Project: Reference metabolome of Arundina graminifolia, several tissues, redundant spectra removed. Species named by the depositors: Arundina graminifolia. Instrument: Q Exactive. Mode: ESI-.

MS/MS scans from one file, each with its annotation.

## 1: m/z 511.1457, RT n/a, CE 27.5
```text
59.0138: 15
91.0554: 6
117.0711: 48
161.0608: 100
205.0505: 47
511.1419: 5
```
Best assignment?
Ion C23H27O13-, likely [M-H]- of C23H28O13; structure open. Estimated probability 0.99.
Annotated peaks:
59.0138 = C2H3O2-
91.0554 = C7H7-
117.0711 = C9H9-
161.0608 = C10H9O2-
205.0505 = C11H9O4-
511.1419 = C23H27O13- precursor

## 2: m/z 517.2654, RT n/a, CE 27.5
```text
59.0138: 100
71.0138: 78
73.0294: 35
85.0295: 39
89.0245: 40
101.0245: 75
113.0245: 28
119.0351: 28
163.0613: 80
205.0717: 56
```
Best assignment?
Ion formula C25H41O11-; adduct and structure open. Estimated probability 0.99.
Annotated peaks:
59.0138 = C2H3O2-
71.0138 = C3H3O2-
73.0294 = C3H5O2-
85.0295 = C4H5O2-
89.0245 = C3H5O3-
101.0245 = C4H5O3-
113.0245 = C5H5O3-
119.0351 = C4H7O4-
163.0613 = C6H11O5-
205.0717 = C8H13O6-

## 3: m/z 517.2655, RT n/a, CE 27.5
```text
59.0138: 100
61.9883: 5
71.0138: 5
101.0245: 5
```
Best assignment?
Ion formula C25H41O11-; adduct and structure open. Estimated probability 0.96.
Annotated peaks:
59.0138 = C2H3O2-
71.0138 = C3H3O2-
101.0245 = C4H5O3-

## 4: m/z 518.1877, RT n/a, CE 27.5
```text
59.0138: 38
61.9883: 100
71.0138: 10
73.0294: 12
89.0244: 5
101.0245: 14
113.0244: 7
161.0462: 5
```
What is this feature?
Ion formula probably C22H32NO13-. Estimated probability 0.83.
Annotated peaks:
59.0138 = C2H3O2-
71.0138 = C3H3O2-
73.0294 = C3H5O2-
89.0244 = C3H5O3-
101.0245 = C4H5O3-
113.0244 = C5H5O3-
161.0462 = C6H9O5-

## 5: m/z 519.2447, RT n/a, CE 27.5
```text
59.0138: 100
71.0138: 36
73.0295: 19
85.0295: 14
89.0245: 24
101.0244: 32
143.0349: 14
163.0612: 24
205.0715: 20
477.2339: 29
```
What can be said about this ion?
Ion formula C24H39O12-; adduct and structure open. Estimated probability 1.00.
Annotated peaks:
59.0138 = C2H3O2-
71.0138 = C3H3O2-
73.0295 = C3H5O2-
85.0295 = C4H5O2-
89.0245 = C3H5O3-
101.0244 = C4H5O3-
143.0349 = C6H7O4-
163.0612 = C6H11O5-
205.0715 = C8H13O6-
477.2339 = C22H37O11- (C2H2O lost)

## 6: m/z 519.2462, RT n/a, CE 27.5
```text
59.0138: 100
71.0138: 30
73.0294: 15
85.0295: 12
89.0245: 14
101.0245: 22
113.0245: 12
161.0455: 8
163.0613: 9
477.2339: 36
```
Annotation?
Ion formula C24H39O12-; adduct and structure open. Estimated probability 1.00.
Annotated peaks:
59.0138 = C2H3O2-
71.0138 = C3H3O2-
73.0294 = C3H5O2-
85.0295 = C4H5O2-
89.0245 = C3H5O3-
101.0245 = C4H5O3-
113.0245 = C5H5O3-
161.0455 = C6H9O5-
163.0613 = C6H11O5-
477.2339 = C22H37O11- (C2H2O lost)

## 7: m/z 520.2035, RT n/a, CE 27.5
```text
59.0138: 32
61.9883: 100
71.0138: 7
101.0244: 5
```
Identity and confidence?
Formula only (level 4): ion C22H34NO13-; adduct uncertain.
Annotated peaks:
59.0138 = C2H3O2-
71.0138 = C3H3O2-
101.0244 = C4H5O3-

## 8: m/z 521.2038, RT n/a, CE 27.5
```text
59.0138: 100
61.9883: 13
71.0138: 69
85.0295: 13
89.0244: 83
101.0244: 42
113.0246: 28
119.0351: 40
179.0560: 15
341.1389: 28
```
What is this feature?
Ion formula C26H33O11-; adduct and structure open. Estimated probability 1.00.
Annotated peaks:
59.0138 = C2H3O2-
71.0138 = C3H3O2-
85.0295 = C4H5O2-
89.0244 = C3H5O3-
101.0244 = C4H5O3-
113.0246 = C5H5O3-
119.0351 = C4H7O4-
179.0560 = C6H11O6-

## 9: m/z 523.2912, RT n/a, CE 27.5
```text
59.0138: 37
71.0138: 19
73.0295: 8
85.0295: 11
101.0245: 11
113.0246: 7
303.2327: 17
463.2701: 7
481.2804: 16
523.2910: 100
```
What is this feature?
Ion formula C28H43O9-; adduct and structure open. Estimated probability 0.99.
Annotated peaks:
59.0138 = C2H3O2-
71.0138 = C3H3O2-
73.0295 = C3H5O2-
85.0295 = C4H5O2-
101.0245 = C4H5O3-
113.0246 = C5H5O3-
463.2701 = C26H39O7- (C2H4O2 lost)
481.2804 = C26H41O8- (C2H2O lost)
523.2910 = C28H43O9- precursor

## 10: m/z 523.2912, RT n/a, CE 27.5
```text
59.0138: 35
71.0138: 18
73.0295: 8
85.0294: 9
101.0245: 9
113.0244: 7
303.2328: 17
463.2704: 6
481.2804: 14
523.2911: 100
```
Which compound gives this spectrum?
Ion formula C28H43O9-; adduct and structure open. Estimated probability 0.99.
Annotated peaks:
59.0138 = C2H3O2-
71.0138 = C3H3O2-
73.0295 = C3H5O2-
85.0294 = C4H5O2-
101.0245 = C4H5O3-
113.0244 = C5H5O3-
303.2328 = C20H31O2-
463.2704 = C26H39O7- (C2H4O2 lost)
481.2804 = C26H41O8- (C2H2O lost)
523.2911 = C28H43O9- precursor

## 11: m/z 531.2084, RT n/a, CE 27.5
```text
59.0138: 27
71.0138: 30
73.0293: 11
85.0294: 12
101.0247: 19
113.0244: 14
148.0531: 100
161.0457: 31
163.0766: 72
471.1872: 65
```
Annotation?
Ion formula C24H35O13-; adduct and structure open. Estimated probability 1.00.
Annotated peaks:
59.0138 = C2H3O2-
71.0138 = C3H3O2-
73.0293 = C3H5O2-
85.0294 = C4H5O2-
101.0247 = C4H5O3-
113.0244 = C5H5O3-
148.0531 = C9H8O2-•
161.0457 = C6H9O5-
163.0766 = C10H11O2-
471.1872 = C22H31O11- (C2H4O2 lost)

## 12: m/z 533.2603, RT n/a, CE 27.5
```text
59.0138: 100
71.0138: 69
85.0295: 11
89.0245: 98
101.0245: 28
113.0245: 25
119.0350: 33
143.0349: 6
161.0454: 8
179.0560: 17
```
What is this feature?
Ion formula C25H41O12-; adduct and structure open. Estimated probability 1.00.
Annotated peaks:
59.0138 = C2H3O2-
71.0138 = C3H3O2-
85.0295 = C4H5O2-
89.0245 = C3H5O3-
101.0245 = C4H5O3-
113.0245 = C5H5O3-
119.0350 = C4H7O4-
143.0349 = C6H7O4-
161.0454 = C6H9O5-
179.0560 = C6H11O6-

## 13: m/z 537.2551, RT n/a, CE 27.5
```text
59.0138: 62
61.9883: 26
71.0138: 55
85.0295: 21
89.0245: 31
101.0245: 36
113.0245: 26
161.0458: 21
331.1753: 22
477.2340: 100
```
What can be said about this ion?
Ion formula C24H41O13-; adduct and structure open. Estimated probability 1.00.
Annotated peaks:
59.0138 = C2H3O2-
71.0138 = C3H3O2-
85.0295 = C4H5O2-
89.0245 = C3H5O3-
101.0245 = C4H5O3-
113.0245 = C5H5O3-
161.0458 = C6H9O5-
477.2340 = C22H37O11- (C2H4O2 lost)

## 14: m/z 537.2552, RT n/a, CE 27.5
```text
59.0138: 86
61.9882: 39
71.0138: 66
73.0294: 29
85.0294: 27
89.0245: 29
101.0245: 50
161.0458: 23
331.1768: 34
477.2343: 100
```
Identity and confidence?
Ion formula C24H41O13-; adduct and structure open. Estimated probability 1.00.
Annotated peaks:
59.0138 = C2H3O2-
71.0138 = C3H3O2-
73.0294 = C3H5O2-
85.0294 = C4H5O2-
89.0245 = C3H5O3-
101.0245 = C4H5O3-
161.0458 = C6H9O5-
331.1768 = C16H27O7-
477.2343 = C22H37O11- (C2H4O2 lost)

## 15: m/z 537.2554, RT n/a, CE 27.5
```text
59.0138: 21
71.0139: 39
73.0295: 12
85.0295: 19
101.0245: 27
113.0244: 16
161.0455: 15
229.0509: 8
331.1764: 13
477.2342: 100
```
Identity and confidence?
Ion formula C24H41O13-; adduct and structure open. Estimated probability 1.00.
Annotated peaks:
59.0138 = C2H3O2-
71.0139 = C3H3O2-
73.0295 = C3H5O2-
85.0295 = C4H5O2-
101.0245 = C4H5O3-
113.0244 = C5H5O3-
161.0455 = C6H9O5-
229.0509 = C13H9O4-
331.1764 = C16H27O7-
477.2342 = C22H37O11- (C2H4O2 lost)

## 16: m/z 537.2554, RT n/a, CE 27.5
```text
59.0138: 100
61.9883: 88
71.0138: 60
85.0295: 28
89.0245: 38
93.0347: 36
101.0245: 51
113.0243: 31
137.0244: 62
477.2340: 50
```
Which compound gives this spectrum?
Ion formula C24H41O13-; adduct and structure open. Estimated probability 1.00.
Annotated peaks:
59.0138 = C2H3O2-
71.0138 = C3H3O2-
85.0295 = C4H5O2-
89.0245 = C3H5O3-
93.0347 = C6H5O-
101.0245 = C4H5O3-
113.0243 = C5H5O3-
137.0244 = C7H5O3-
477.2340 = C22H37O11- (C2H4O2 lost)

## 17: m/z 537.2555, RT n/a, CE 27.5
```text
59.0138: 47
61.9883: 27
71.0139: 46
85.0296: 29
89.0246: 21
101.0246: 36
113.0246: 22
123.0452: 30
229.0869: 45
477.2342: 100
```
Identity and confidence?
Ion formula C24H41O13-; adduct and structure open. Estimated probability 1.00.
Annotated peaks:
59.0138 = C2H3O2-
71.0139 = C3H3O2-
85.0296 = C4H5O2-
89.0246 = C3H5O3-
101.0246 = C4H5O3-
113.0246 = C5H5O3-
123.0452 = C7H7O2-
229.0869 = C14H13O3-
477.2342 = C22H37O11- (C2H4O2 lost)

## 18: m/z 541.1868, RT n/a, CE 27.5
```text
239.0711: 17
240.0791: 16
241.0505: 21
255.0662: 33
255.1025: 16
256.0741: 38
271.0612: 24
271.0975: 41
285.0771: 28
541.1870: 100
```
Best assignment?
Ion formula C32H29O8-; adduct and structure open. Estimated probability 1.00.
Annotated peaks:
239.0711 = C15H11O3-
240.0791 = C15H12O3-•
241.0505 = C14H9O4-
255.0662 = C15H11O4-
255.1025 = C16H15O3-
256.0741 = C15H12O4-•
271.0612 = C15H11O5-
271.0975 = C16H15O4-
285.0771 = C16H13O5-
541.1870 = C32H29O8- precursor

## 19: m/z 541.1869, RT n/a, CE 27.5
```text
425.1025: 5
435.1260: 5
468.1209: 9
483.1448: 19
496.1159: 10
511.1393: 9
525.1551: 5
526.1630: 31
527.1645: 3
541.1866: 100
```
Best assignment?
Ion formula C32H29O8-; adduct and structure open. Estimated probability 0.98.
Annotated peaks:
435.1260 = C28H19O5- (C4H10O3 lost)
483.1448 = C29H23O7- (C3H6O lost)
526.1630 = C31H26O8-•
541.1866 = C32H29O8- precursor

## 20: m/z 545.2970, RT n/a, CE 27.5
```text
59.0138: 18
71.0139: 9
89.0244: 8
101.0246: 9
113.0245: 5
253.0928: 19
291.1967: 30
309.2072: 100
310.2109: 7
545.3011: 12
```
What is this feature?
Ion C27H45O11-, likely [M-H]- of C27H46O11; structure open. Estimated probability 0.95.
Annotated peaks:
59.0138 = C2H3O2-
71.0139 = C3H3O2-
89.0244 = C3H5O3-
101.0246 = C4H5O3-
113.0245 = C5H5O3-
253.0928 = C9H17O8-
291.1967 = C18H27O3-
309.2072 = C18H29O4-
545.3011 = C27H45O11- precursor

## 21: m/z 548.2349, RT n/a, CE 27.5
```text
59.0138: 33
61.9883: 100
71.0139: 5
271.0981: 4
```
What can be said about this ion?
Ion formula probably C24H38NO13-. Estimated probability 0.57.
Annotated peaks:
59.0138 = C2H3O2-
71.0139 = C3H3O2-
271.0981 = C16H15O4-

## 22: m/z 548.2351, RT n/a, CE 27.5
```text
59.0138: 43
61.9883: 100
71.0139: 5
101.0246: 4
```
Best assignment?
Ion formula probably C24H38NO13-. Estimated probability 0.57.
Annotated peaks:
59.0138 = C2H3O2-
71.0139 = C3H3O2-
101.0246 = C4H5O3-

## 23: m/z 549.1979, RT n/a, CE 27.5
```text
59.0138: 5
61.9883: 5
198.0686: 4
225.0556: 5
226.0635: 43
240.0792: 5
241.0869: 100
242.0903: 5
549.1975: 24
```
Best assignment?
Ion C27H33O12-, likely [M-H]- of C27H34O12; structure open. Estimated probability 0.99.
Annotated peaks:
59.0138 = C2H3O2-
225.0556 = C14H9O3-
226.0635 = C14H10O3-•
241.0869 = C15H13O3-
549.1975 = C27H33O12- precursor

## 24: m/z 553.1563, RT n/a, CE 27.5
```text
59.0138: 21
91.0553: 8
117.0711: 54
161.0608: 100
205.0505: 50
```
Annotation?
Ion C25H29O14-, likely [M-H]- of C25H30O14; structure open. Estimated probability 0.99.
Annotated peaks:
59.0138 = C2H3O2-
91.0553 = C7H7-
117.0711 = C9H9-
161.0608 = C10H9O2-
205.0505 = C11H9O4-
Possible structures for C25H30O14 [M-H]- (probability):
CC(=O)OCC1OC(OC(CC(=O)O)(Cc2ccccc2)C(=O)O)C(OC(C)=O)C(OC(C)=O)C1OC(C)=O (in silico) 0.15
other 0.85

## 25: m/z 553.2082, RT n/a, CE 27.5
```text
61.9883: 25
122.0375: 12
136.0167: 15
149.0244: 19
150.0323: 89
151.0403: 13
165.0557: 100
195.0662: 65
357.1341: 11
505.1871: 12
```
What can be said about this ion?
Ion formula C30H33O10-; adduct and structure open. Estimated probability 0.99.
Annotated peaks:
122.0375 = C7H6O2-•
136.0167 = C7H4O3-•
149.0244 = C8H5O3-
150.0323 = C8H6O3-•
151.0403 = C8H7O3-
165.0557 = C9H9O3-
195.0662 = C10H11O4-
505.1871 = C29H29O8- (CH4O2 lost)

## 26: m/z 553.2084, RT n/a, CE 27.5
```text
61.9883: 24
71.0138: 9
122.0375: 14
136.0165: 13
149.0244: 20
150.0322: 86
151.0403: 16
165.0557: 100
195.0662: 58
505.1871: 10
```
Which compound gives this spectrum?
Ion formula C30H33O10-; adduct and structure open. Estimated probability 0.99.
Annotated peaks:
71.0138 = C3H3O2-
122.0375 = C7H6O2-•
136.0165 = C7H4O3-•
149.0244 = C8H5O3-
150.0322 = C8H6O3-•
151.0403 = C8H7O3-
165.0557 = C9H9O3-
195.0662 = C10H11O4-
505.1871 = C29H29O8- (CH4O2 lost)

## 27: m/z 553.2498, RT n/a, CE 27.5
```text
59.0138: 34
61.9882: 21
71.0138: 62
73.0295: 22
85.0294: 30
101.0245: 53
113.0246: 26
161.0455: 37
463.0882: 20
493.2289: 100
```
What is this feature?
Ion formula C24H41O14-; adduct and structure open. Estimated probability 1.00.
Annotated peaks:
59.0138 = C2H3O2-
71.0138 = C3H3O2-
73.0295 = C3H5O2-
85.0294 = C4H5O2-
101.0245 = C4H5O3-
113.0246 = C5H5O3-
161.0455 = C6H9O5-
493.2289 = C22H37O12- (C2H4O2 lost)

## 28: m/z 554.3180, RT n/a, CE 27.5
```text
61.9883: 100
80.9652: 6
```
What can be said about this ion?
No annotation.

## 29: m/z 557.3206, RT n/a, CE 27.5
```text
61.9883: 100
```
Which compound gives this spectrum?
Unassigned.

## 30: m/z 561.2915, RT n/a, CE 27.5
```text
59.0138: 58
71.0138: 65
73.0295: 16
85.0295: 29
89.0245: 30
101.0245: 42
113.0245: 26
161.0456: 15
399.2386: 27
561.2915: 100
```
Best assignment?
Ion formula C27H45O12-; adduct and structure open. Estimated probability 0.99.
Annotated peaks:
59.0138 = C2H3O2-
71.0138 = C3H3O2-
73.0295 = C3H5O2-
85.0295 = C4H5O2-
89.0245 = C3H5O3-
101.0245 = C4H5O3-
113.0245 = C5H5O3-
161.0456 = C6H9O5-
399.2386 = C21H35O7- (C6H10O5 lost)
561.2915 = C27H45O12- precursor

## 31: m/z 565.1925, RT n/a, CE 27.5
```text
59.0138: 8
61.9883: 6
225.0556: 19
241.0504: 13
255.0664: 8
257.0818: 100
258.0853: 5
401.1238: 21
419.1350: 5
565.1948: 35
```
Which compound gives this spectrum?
Ion C27H33O13-, likely [M-H]- of C27H34O13; structure open. Estimated probability 0.96.
Annotated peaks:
59.0138 = C2H3O2-
225.0556 = C14H9O3-
241.0504 = C14H9O4-
255.0664 = C15H11O4-
257.0818 = C15H13O4-
419.1350 = C21H23O9- (C6H10O4 lost)
565.1948 = C27H33O13- precursor

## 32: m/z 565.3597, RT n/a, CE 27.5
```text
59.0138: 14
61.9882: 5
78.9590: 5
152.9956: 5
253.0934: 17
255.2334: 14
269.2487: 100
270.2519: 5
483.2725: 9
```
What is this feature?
No annotation.

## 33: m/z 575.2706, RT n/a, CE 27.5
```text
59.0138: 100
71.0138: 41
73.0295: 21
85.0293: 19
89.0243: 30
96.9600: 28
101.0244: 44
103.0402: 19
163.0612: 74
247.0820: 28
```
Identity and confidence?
Ion formula C27H43O13-; adduct and structure open. Estimated probability 0.93.
Annotated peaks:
59.0138 = C2H3O2-
71.0138 = C3H3O2-
73.0295 = C3H5O2-
85.0293 = C4H5O2-
89.0243 = C3H5O3-
101.0244 = C4H5O3-
103.0402 = C4H7O3-
163.0612 = C6H11O5-

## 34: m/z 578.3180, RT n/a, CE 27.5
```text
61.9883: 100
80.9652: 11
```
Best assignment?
Unassigned.

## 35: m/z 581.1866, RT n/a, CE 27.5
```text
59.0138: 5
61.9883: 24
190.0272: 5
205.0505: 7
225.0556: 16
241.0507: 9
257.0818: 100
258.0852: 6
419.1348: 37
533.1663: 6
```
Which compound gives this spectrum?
Ion formula C27H33O14-; adduct and structure open. Estimated probability 1.00.
Annotated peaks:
59.0138 = C2H3O2-
205.0505 = C11H9O4-
225.0556 = C14H9O3-
241.0507 = C14H9O4-
257.0818 = C15H13O4-
419.1348 = C21H23O9- (C6H10O5 lost)
533.1663 = C26H29O12- (CH4O2 lost)

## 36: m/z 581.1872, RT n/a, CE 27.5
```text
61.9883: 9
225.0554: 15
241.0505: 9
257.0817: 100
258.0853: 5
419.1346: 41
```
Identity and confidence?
Ion C27H33O14-, likely [M-H]- of C27H34O14; structure open. Estimated probability 1.00.
Annotated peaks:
225.0554 = C14H9O3-
241.0505 = C14H9O4-
257.0817 = C15H13O4-
419.1346 = C21H23O9- (C6H10O5 lost)

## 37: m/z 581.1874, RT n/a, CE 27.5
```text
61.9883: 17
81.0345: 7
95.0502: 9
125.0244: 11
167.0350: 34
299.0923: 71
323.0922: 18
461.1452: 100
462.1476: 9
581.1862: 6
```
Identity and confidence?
Ion formula C27H33O14-; adduct and structure open. Estimated probability 1.00.
Annotated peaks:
81.0345 = C5H5O-
95.0502 = C6H7O-
125.0244 = C6H5O3-
167.0350 = C8H7O4-
299.0923 = C17H15O5-
461.1452 = C23H25O10- (C4H8O4 lost)
581.1862 = C27H33O14- precursor

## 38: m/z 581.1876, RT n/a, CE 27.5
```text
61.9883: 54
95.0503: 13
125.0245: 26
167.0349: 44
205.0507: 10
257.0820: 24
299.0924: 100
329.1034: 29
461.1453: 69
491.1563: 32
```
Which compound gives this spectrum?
Ion formula C27H33O14-; adduct and structure open. Estimated probability 1.00.
Annotated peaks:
95.0503 = C6H7O-
125.0245 = C6H5O3-
167.0349 = C8H7O4-
205.0507 = C11H9O4-
257.0820 = C15H13O4-
299.0924 = C17H15O5-
329.1034 = C18H17O6-
461.1453 = C23H25O10- (C4H8O4 lost)
491.1563 = C24H27O11- (C3H6O3 lost)
